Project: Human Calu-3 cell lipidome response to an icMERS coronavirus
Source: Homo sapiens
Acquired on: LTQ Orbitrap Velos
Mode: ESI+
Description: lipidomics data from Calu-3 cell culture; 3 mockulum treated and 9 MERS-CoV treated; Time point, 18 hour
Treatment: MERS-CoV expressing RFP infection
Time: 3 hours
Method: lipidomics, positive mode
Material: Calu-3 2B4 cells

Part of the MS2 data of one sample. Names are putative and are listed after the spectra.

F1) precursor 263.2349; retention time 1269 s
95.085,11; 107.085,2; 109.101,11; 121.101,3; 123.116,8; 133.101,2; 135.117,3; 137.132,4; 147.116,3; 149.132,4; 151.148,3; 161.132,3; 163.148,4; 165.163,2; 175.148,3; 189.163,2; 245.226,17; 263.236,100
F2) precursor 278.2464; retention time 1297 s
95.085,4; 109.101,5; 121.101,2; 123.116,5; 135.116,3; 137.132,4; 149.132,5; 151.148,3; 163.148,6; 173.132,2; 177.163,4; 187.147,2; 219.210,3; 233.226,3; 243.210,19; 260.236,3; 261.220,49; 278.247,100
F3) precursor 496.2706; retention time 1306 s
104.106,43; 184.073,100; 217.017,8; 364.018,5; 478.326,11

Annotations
F1 (263.2349): The ion is C18H31O+. Class: Fatty Acyls. Confidence 1.00.
Peak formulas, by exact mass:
  263.236 C18H31O+ (precursor)
  245.226 C18H29+ (H2O lost)
  189.163 C14H21+ (C4H10O lost)
  175.148 C13H19+ (C5H12O lost)
  165.163 C12H21+ (C6H10O lost)
  163.148 C12H19+
  161.132 C12H17+
  151.148 C11H19+
  149.132 C11H17+
  147.116 C11H15+
  137.132 C10H17+
  135.117 C10H15+
  133.101 C10H13+
  123.116 C9H15+
  121.101 C9H13+
  109.101 C8H13+
  107.085 C8H11+
  95.085 C7H11+
F2 (278.2464): The ion is C18H32NO+. Confidence 0.99.
Peak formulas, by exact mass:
  278.247 C18H32NO+ (precursor)
  261.220 C18H29O+ (NH3 lost)
  260.236 C18H30N+ (H2O lost)
  243.210 C18H27+ (H2O + NH3 lost)
  233.226 C17H29+ (CH3NO lost)
  219.210 C16H27+ (C2H5NO lost)
  177.163 C13H21+
  163.148 C12H19+
  151.148 C11H19+
  149.132 C11H17+
  137.132 C10H17+
  135.116 C10H15+
  123.116 C9H15+
  121.101 C9H13+
  109.101 C8H13+
  95.085 C7H11+
F3 (496.2706): Level 4: C24H35F2N5O4 | [M+H]+.
Peak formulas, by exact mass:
  184.073 C4H11FN3O4+
  104.106 C5H14NO+
